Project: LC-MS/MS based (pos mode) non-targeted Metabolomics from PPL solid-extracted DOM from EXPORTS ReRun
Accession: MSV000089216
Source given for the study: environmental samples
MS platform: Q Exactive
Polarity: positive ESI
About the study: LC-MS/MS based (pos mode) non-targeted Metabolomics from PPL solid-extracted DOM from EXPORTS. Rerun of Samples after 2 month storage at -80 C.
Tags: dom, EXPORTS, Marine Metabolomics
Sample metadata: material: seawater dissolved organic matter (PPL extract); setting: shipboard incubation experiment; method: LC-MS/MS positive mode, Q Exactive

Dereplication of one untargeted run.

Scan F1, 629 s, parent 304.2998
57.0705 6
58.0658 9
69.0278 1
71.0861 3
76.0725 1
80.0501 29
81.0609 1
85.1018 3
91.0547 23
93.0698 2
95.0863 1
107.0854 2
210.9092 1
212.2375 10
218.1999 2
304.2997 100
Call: Assigned ions: 212.2375 C14H30N+, 91.0547 C7H7+, 80.0501 C5H6N+, 58.0658 C3H8N+. Ion formula C21H38N+; adduct and structure open. Estimated probability 1.00.

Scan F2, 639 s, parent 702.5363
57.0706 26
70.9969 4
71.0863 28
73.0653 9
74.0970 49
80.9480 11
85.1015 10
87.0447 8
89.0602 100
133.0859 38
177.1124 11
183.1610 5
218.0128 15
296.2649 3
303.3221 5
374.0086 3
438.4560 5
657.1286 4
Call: Peaks explained: 133.0859 C6H13O3+, 89.0602 C4H9O2+, 71.0863 C5H11+, 57.0706 C4H9+. Ion formula C35H76NO12+; adduct and structure open. Class: Organooxygen compounds. Estimated probability 0.98.

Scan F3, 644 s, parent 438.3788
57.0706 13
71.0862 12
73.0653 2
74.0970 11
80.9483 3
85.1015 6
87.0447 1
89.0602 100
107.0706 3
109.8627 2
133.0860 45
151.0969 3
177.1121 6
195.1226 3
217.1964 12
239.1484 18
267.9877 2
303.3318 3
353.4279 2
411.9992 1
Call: Assigned ions: 217.1964 C16H25+, 57.0706 C4H9+. C23H52NO6+; most likely C23H48O6 as [M+NH4]+. No structure assigned. Class: Organooxygen compounds. Estimated probability 0.93.
Ranked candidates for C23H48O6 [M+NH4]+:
2-[2-[2-[2-(2-tridecoxyethoxy)ethoxy]ethoxy]ethoxy]ethanol, CCCCCCCCCCCCCOCCOCCOCCOCCOCCO (0.19)
CCCCCCCCCCCC(C)OCCOCCOCCOCCOCCO (in silico) (0.13)
other (0.68)

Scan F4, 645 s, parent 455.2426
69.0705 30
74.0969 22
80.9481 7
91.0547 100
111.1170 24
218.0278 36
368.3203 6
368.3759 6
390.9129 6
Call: Ion formula C27H35O6+; adduct and structure open. Another ion of the same compound would help confirm this. Estimated probability 0.93.

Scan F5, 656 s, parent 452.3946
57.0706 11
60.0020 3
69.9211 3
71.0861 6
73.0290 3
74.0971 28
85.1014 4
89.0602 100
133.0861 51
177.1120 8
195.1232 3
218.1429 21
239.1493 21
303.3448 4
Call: Main product ions: 239.1493 C10H23O6+, 71.0861 C5H11+, 57.0706 C4H9+. Ion formula C24H54NO6+; adduct and structure open. Class: Organooxygen compounds. Estimated probability 1.00.

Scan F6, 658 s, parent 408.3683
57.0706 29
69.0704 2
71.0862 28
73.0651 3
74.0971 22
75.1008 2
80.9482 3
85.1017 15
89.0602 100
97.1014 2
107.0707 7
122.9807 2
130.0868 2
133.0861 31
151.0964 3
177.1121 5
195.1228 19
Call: Peaks explained: 195.1228 C8H19O5+, 85.1017 C6H13+, 71.0862 C5H11+, 57.0706 C4H9+. Ion formula C22H50NO5+; adduct and structure open. Class: Organooxygen compounds. Estimated probability 0.97.

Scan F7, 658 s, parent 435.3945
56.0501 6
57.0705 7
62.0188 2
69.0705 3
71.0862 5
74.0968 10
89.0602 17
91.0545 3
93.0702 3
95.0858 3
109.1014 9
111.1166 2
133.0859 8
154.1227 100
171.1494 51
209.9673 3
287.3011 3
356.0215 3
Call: Ion formula C27H51N2O2+; adduct and structure open. Estimated probability 1.00.

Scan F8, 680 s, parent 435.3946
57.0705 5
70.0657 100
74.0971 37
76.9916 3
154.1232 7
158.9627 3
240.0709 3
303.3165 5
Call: Fragment formulas: 154.1232 C9H16NO+, 74.0971 C4H12N+, 70.0657 C4H8N+. C27H51N2O2+ fits the precursor and fragments; [M+H]+ of C27H50N2O2. Structure not assigned.

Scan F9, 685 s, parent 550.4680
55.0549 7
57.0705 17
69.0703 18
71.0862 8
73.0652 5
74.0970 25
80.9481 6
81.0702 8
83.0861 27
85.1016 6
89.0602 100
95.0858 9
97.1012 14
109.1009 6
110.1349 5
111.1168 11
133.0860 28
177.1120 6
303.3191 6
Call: Fragment formulas: 83.0861 C6H11+, 69.0703 C5H9+. Ion formula C30H64NO7+; adduct and structure open. Estimated probability 0.95.

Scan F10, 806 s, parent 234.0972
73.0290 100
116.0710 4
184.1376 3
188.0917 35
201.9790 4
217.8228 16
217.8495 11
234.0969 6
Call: Fragments: 188.0917 C8H14NO4+, 116.0710 C5H10NO2+, 73.0290 C3H5O2+. Ion formula C9H16NO6+; adduct and structure open. Class: Carboxylic acids and derivatives. Estimated probability 0.99.
Ranked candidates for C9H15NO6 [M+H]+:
2-[bis(2-formyloxyethyl)amino]ethyl formate, O=COCCN(CCOC=O)CCOC=O (0.42)
3-[bis(2-formyloxyethyl)amino]propanoic acid, O=COCCN(CCOC=O)CCC(=O)O (0.05)
3-[bis(2-carboxyethyl)amino]propanoic acid, O=C(O)CCN(CCC(=O)O)CCC(=O)O (0.04)
other (0.49)
